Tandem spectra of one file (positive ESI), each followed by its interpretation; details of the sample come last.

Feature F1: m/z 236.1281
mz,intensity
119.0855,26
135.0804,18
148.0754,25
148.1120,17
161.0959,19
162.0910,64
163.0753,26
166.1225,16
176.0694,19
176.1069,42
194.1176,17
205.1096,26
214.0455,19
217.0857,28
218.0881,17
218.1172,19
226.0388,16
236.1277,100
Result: Ion formula C13H18NO3+; adduct and structure open. Elutes at 1.4 min.
Peak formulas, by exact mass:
  236.1277 precursor
  218.1172 C13H16NO2+
  205.1096 C12H15NO2+•
  194.1176 C11H16NO2+
  176.1069 C11H14NO+
  166.1225 C10H16NO+
  163.0753 C10H11O2+
  162.0910 C10H12NO+
  161.0959 C11H13O+
  148.1120 C10H14N+
  148.0754 C9H10NO+
  135.0804 C9H11O+
  119.0855 C9H11+

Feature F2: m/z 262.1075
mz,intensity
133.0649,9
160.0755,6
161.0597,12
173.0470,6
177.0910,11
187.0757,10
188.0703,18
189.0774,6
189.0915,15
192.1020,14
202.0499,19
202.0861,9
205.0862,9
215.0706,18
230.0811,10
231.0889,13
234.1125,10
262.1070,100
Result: Ion formula C14H16NO4+; adduct and structure open. Elutes at 1.0 min.
Peak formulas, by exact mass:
  262.1070 precursor
  234.1125 C13H16NO3+
  231.0889 C13H13NO3+•
  230.0811 C13H12NO3+
  215.0706 C13H11O3+
  205.0862 C12H13O3+
  202.0861 C12H12NO2+
  202.0499 C11H8NO3+
  192.1020 C11H14NO2+
  189.0915 C12H13O2+
  188.0703 C11H10NO2+
  187.0757 C12H11O2+
  177.0910 C11H13O2+
  173.0470 C10H7NO2+•
  161.0597 C10H9O2+
  160.0755 C10H10NO+
  133.0649 C9H9O+

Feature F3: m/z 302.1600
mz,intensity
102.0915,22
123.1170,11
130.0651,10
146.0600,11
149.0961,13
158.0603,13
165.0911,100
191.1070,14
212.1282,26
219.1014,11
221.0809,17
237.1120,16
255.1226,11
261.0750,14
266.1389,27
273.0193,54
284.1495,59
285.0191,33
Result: Ion formula C14H24NO6+; adduct and structure open. Elutes at 1.2 min.
Peak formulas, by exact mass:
  284.1495 C14H22NO5+
  266.1389 C14H20NO4+
  255.1226 C13H19O5+
  237.1120 C13H17O4+
  221.0809 C12H13O4+
  219.1014 C13H15O3+
  212.1282 C11H18NO3+
  191.1070 C12H15O2+
  165.0911 C10H13O2+
  158.0603 C10H8NO+
  149.0961 C10H13O+
  123.1170 C9H15+

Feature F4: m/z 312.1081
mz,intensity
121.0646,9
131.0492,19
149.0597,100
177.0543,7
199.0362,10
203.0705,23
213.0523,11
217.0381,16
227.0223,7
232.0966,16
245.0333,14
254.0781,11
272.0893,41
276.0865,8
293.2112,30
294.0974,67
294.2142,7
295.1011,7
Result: Ion C14H18NO7+, likely [M+H]+ of C14H17NO7; structure open. Elutes at 1.7 min.
Peak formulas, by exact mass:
  294.0974 C14H16NO6+
  276.0865 C14H14NO5+
  272.0893 C12H16O7+•
  254.0781 C12H14O6+•
  232.0966 C13H14NO3+
  203.0705 C12H11O3+
  177.0543 C10H9O3+
  149.0597 C9H9O2+
  131.0492 C9H7O+
  121.0646 C8H9O+

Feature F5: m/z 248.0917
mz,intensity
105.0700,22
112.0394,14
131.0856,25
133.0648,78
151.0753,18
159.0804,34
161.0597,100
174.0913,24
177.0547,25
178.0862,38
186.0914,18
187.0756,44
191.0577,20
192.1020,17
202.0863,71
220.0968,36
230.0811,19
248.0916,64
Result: Ion formula C13H14NO4+; adduct and structure open. Elutes at 2.0 min.
Peak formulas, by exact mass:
  248.0916 precursor
  230.0811 C13H12NO3+
  220.0968 C12H14NO3+
  202.0863 C12H12NO2+
  192.1020 C11H14NO2+
  191.0577 C10H9NO3+•
  187.0756 C12H11O2+
  186.0914 C12H12NO+
  178.0862 C10H12NO2+
  177.0547 C10H9O3+
  174.0913 C11H12NO+
  161.0597 C10H9O2+
  159.0804 C11H11O+
  151.0753 C9H11O2+
  133.0648 C9H9O+
  131.0856 C10H11+
  112.0394 C5H6NO2+
  105.0700 C8H9+

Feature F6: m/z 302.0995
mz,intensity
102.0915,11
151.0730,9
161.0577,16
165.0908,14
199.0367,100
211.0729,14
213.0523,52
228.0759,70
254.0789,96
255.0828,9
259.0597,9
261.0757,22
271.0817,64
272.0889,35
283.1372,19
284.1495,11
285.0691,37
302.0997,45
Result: Ion C14H17NNaO5+, likely [M+Na]+ of C14H17NO5; structure open. Elutes at 2.2 min.
Peak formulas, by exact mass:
  302.0997 precursor
  272.0889 C13H15NNaO4+
  271.0817 C13H14NNaO4+•
  261.0757 C14H13O5+
  254.0789 C13H13NNaO3+
  228.0759 C12H13NaO3+•
  213.0523 C11H10NaO3+
  211.0729 C12H12NaO2+
  199.0367 C10H8NaO3+
  165.0908 C10H13O2+
  161.0577 C8H10NaO2+
  151.0730 C7H12NaO2+
  102.0915 C5H12NO+
Ranked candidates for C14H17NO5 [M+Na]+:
  C=C1C(O)C2(C(=O)N1OC)C(=CCC)C=CC(=O)C2O (24%)
  CCC=C1C=CC(=O)C(O)C12C(=O)N(OC)C1(C)OC21 (8%)
  C=C1C2OC3(O)CC4OC3C2(C(=O)N1OC)C4C=CC (3%)
  other (65%)

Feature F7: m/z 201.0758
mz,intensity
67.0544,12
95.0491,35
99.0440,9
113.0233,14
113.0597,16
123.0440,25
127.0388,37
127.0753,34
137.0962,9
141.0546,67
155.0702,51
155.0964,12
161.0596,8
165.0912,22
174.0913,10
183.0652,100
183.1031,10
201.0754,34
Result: Ion C9H13O5+, likely [M+H]+ of C9H12O5; structure open. Elutes at 1.1 min.
Peak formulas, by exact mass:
  201.0754 precursor
  183.0652 C9H11O4+
  155.0702 C8H11O3+
  141.0546 C7H9O3+
  127.0753 C7H11O2+
  127.0388 C6H7O3+
  123.0440 C7H7O2+
  113.0597 C6H9O2+
  113.0233 C5H5O3+
  99.0440 C5H7O2+
  95.0491 C6H7O+
  67.0544 C5H7+

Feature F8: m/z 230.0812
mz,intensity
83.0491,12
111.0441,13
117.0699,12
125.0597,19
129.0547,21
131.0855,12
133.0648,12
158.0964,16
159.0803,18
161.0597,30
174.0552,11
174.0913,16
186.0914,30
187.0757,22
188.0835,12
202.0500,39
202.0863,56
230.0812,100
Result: Ion formula C13H12NO3+; adduct and structure open. Possibly formed in the source. Elutes at 2.1 min.
Peak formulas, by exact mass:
  230.0812 precursor
  202.0863 C12H12NO2+
  202.0500 C11H8NO3+
  188.0835 C12H12O2+•
  187.0757 C12H11O2+
  186.0914 C12H12NO+
  174.0913 C11H12NO+
  174.0552 C10H8NO2+
  161.0597 C10H9O2+
  159.0803 C11H11O+
  158.0964 C11H12N+
  133.0648 C9H9O+
  131.0855 C10H11+
  125.0597 C7H9O2+
  117.0699 C9H9+
  111.0441 C6H7O2+
  83.0491 C5H7O+

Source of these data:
Sample origin: Alternaria
Mass spectrometer: Q Exactive
Method: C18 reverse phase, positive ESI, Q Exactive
Time: 3 weeks
Material: fungal culture extract
Extract: ethyl acetate
Dataset: Chemical and Genetic Fungal Diversity
